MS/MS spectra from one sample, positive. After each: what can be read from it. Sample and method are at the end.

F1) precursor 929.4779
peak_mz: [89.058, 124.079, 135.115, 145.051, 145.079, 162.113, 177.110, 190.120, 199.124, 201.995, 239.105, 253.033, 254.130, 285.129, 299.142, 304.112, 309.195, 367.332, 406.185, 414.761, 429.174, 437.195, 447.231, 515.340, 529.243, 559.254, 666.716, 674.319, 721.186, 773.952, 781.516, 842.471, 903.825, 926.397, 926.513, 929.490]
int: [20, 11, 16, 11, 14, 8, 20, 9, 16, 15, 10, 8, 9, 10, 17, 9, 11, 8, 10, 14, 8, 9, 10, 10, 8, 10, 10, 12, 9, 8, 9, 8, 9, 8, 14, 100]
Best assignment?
Unassigned. Elutes at 5.6 min.

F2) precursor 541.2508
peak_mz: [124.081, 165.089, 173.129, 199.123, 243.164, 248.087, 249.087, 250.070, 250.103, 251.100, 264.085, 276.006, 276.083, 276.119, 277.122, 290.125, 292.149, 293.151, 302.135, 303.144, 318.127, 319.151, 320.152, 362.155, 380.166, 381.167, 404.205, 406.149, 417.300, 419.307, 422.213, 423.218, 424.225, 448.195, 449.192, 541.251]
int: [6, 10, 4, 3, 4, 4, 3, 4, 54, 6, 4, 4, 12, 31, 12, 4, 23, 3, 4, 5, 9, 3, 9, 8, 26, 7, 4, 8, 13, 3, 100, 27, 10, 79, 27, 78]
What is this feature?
Composition C33H34FN2O4+; not identified further. Class: Pyrroles. Elutes at 5.7 min.
Peak assignments: 541.251 precursor; 449.192 C31H26FO2+; 448.195 C30H25FN2O+•; 424.225 C29H30NO2+; 422.213 C26H29FNO3+; 380.166 C23H23FNO3+; 362.155 C23H21FNO2+; 318.127 C24H16N+; 292.149 C20H19FN+; 250.103 C17H13FN+; 248.087 C17H11FN+

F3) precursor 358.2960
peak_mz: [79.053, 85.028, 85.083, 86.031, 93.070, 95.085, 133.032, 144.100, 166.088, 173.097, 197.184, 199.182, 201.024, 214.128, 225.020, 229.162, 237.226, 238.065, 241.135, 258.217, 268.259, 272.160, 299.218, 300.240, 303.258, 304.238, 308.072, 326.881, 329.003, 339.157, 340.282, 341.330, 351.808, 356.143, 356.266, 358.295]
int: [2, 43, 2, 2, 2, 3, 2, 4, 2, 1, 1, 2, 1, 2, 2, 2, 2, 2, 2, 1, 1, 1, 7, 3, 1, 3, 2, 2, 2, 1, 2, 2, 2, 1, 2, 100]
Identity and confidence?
Composition C20H40NO4+; not identified further. Class: Fatty Acyls. Elutes at 5.9 min.
Peak assignments: 358.295 precursor; 95.085 C7H11+; 93.070 C7H9+; 85.028 C4H5O2+

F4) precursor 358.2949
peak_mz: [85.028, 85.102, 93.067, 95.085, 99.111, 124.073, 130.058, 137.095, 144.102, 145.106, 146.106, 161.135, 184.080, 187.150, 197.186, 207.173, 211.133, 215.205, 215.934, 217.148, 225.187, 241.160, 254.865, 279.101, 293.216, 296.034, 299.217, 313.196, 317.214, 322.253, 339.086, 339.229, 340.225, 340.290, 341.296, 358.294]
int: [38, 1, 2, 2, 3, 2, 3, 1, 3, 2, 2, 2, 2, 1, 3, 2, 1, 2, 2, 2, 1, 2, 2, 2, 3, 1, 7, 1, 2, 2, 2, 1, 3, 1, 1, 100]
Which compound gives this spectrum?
Composition C20H40NO4+; not identified further. Class: Fatty Acyls. Elutes at 5.9 min.
Peak assignments: 358.294 precursor; 144.102 C7H14NO2+; 95.085 C7H11+; 85.028 C4H5O2+

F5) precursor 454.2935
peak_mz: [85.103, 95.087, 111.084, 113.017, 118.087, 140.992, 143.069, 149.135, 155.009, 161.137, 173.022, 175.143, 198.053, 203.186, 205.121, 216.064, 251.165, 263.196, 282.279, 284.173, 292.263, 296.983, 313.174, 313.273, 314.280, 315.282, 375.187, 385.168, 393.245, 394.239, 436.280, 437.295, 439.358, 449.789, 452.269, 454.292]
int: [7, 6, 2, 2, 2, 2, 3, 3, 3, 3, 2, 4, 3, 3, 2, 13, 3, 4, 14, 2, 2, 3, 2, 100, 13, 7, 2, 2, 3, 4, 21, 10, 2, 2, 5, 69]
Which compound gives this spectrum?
Lipid: LPE 16:0 (C21H44NO7P, [M+H]+). Branching and the place of the chain on the backbone are not determined. Elutes at 5.9 min.
Peak assignments: 454.292 precursor; 436.280 C21H43NO6P+; 313.273 C19H37O3+; 282.279 C18H36NO+; 216.064 C5H15NO6P+

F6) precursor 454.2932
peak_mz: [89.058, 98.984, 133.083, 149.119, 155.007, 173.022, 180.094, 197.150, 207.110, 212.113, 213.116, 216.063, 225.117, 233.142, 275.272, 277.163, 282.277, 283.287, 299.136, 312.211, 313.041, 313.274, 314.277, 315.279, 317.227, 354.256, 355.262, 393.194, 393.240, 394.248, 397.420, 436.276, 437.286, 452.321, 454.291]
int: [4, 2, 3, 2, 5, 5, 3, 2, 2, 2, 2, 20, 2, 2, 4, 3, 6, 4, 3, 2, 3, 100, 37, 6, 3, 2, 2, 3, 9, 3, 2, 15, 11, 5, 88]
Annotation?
LPE 16:0, C21H44NO7P, [M+H]+; lysophosphatidylethanolamine by its class-specific fragments. Branching and the place of the chain on the backbone are not determined. Elutes at 5.9 min.
Peak assignments: 454.291 precursor; 393.240 C19H38O6P+; 313.274 C19H37O3+; 216.063 C5H15NO6P+

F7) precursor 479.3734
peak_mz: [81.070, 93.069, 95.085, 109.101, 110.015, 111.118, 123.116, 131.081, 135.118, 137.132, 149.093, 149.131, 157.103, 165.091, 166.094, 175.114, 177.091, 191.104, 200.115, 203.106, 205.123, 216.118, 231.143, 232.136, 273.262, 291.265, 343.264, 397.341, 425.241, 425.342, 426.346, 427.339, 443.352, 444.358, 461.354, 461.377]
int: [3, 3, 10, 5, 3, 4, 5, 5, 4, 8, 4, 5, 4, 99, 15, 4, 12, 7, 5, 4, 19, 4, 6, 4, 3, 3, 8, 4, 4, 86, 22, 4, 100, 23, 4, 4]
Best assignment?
C29H51O5+; most likely C29H50O5 as [M+H]+. No structure assigned. Class: Prenol lipids. Elutes at 6.2 min.
Peak assignments: 443.352 C29H47O3+; 427.339 C25H47O5+; 425.342 C29H45O2+; 177.091 C11H13O2+; 165.091 C10H13O2+; 137.132 C10H17+; 123.116 C9H15+; 109.101 C8H13+; 95.085 C7H11+
Possible structures for C29H50O5 [M+H]+ (probability): Cc1c(C)c2c(c(C)c1O)CCC(C)(CCCC(C)CCCC(C)(O)CCC(O)C(C)(C)O)O2 (29%); Cc1c(C)c2c(c(C)c1O)CCC(C)(CCCC(CO)CCCC(CO)CCCC(C)CO)O2 (7%); CCC(O)C(O)CCC(C)(O)CCCC(C)CCCC1(C)CCc2c(C)c(O)c(C)c(C)c2O1 (6%); not listed (58%)

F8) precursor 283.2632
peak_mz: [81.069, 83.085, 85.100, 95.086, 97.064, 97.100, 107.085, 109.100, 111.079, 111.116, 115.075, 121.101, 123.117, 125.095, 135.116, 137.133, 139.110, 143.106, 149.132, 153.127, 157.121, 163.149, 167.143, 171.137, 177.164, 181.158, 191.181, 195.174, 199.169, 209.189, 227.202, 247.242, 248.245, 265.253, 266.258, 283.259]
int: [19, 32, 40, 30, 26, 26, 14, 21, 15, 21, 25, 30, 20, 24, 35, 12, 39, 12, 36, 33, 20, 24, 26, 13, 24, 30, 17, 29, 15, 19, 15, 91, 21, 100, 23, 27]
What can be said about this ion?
Composition C18H35O2+; not identified further. Elutes at 6.5 min.
Peak assignments: 283.259 precursor; 265.253 C18H33O+; 247.242 C18H31+; 209.189 C14H25O+; 199.169 C12H23O2+; 195.174 C13H23O+; 181.158 C12H21O+; 171.137 C10H19O2+; 167.143 C11H19O+; 157.121 C9H17O2+; 153.127 C10H17O+; 149.132 C11H17+; 143.106 C8H15O2+; 139.110 C9H15O+; 137.133 C10H17+; 135.116 C10H15+; 125.095 C8H13O+; 123.117 C9H15+; 121.101 C9H13+; 115.075 C6H11O2+; 111.079 C7H11O+; 109.100 C8H13+; 107.085 C8H11+; 97.100 C7H13+; 97.064 C6H9O+; 95.086 C7H11+; 85.100 C6H13+; 83.085 C6H11+; 81.069 C6H9+

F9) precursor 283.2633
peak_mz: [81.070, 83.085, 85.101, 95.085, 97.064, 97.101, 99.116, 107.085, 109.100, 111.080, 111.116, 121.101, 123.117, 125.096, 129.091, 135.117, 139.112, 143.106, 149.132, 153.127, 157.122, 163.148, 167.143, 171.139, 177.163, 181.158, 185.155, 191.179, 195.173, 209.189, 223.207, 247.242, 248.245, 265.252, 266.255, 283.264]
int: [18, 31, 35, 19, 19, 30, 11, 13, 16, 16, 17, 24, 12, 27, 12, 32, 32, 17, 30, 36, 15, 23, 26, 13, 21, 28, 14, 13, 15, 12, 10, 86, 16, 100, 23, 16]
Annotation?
Composition C18H35O2+; not identified further. Elutes at 6.6 min.
Peak assignments: 283.264 precursor; 265.252 C18H33O+; 247.242 C18H31+; 209.189 C14H25O+; 195.173 C13H23O+; 181.158 C12H21O+; 167.143 C11H19O+; 157.122 C9H17O2+; 153.127 C10H17O+; 149.132 C11H17+; 143.106 C8H15O2+; 139.112 C9H15O+; 135.117 C10H15+; 129.091 C7H13O2+; 125.096 C8H13O+; 123.117 C9H15+; 121.101 C9H13+; 111.116 C8H15+; 111.080 C7H11O+; 109.100 C8H13+; 107.085 C8H11+; 99.116 C7H15+; 97.101 C7H13+; 97.064 C6H9O+; 95.085 C7H11+; 85.101 C6H13+; 83.085 C6H11+; 81.070 C6H9+

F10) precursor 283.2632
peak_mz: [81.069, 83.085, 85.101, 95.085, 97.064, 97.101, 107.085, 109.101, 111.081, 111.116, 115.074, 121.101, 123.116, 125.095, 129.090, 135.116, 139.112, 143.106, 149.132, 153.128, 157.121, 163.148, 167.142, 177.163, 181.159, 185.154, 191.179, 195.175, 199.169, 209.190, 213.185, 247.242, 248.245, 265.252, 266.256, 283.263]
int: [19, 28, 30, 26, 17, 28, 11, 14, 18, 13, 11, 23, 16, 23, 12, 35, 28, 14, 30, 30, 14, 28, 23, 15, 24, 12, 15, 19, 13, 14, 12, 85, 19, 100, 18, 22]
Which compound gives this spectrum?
Composition C18H35O2+; not identified further. Elutes at 6.6 min.
Peak assignments: 283.263 precursor; 265.252 C18H33O+; 247.242 C18H31+; 213.185 C13H25O2+; 209.190 C14H25O+; 199.169 C12H23O2+; 185.154 C11H21O2+; 181.159 C12H21O+; 167.142 C11H19O+; 157.121 C9H17O2+; 153.128 C10H17O+; 149.132 C11H17+; 143.106 C8H15O2+; 139.112 C9H15O+; 135.116 C10H15+; 125.095 C8H13O+; 121.101 C9H13+; 115.074 C6H11O2+; 111.116 C8H15+; 111.081 C7H11O+; 109.101 C8H13+; 107.085 C8H11+; 97.101 C7H13+; 97.064 C6H9O+; 95.085 C7H11+; 85.101 C6H13+; 83.085 C6H11+; 81.069 C6H9+

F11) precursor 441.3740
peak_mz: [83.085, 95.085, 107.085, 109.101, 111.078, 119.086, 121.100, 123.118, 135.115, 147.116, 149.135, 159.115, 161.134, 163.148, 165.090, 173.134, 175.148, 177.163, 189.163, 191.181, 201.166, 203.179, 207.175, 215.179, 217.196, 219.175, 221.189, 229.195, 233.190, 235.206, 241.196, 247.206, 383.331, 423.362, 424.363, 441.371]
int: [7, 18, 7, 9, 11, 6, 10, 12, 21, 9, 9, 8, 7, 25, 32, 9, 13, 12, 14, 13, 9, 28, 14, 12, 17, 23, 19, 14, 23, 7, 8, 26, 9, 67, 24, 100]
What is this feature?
Composition C30H49O2+; not identified further. Class: Prenol lipids. Elutes at 6.7 min.
Peak assignments: 441.371 precursor; 423.362 C30H47O+; 383.331 C27H43O+; 247.206 C17H27O+; 235.206 C16H27O+; 233.190 C16H25O+; 229.195 C17H25+; 221.189 C15H25O+; 215.179 C16H23+; 207.175 C14H23O+; 203.179 C15H23+; 189.163 C14H21+; 177.163 C13H21+; 175.148 C13H19+; 165.090 C10H13O2+; 163.148 C12H19+; 147.116 C11H15+; 121.100 C9H13+; 109.101 C8H13+; 107.085 C8H11+; 95.085 C7H11+; 83.085 C6H11+

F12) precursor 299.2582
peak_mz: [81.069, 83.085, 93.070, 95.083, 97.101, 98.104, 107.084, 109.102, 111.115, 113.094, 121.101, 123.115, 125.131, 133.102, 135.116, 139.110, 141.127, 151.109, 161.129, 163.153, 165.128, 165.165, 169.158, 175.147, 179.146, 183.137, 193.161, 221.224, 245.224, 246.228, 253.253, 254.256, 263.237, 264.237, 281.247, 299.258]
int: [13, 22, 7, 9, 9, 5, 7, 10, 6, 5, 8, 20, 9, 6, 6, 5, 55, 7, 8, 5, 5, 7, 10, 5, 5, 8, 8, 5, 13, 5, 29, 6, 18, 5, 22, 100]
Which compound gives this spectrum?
Composition C18H35O3+; not identified further. Elutes at 6.7 min.
Peak assignments: 299.258 precursor; 281.247 C18H33O2+; 263.237 C18H31O+; 253.253 C17H33O+; 183.137 C11H19O2+; 169.158 C11H21O+; 141.127 C9H17O+; 139.110 C9H15O+; 135.116 C10H15+; 121.101 C9H13+; 109.102 C8H13+; 97.101 C7H13+; 93.070 C7H9+; 83.085 C6H11+; 81.069 C6H9+

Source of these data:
Organism: Homo sapiens
Instrument: maXis impact HD
Run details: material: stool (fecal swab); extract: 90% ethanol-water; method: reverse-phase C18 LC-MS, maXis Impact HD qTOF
Data set: American Gut Phase 1 - Metabolomics
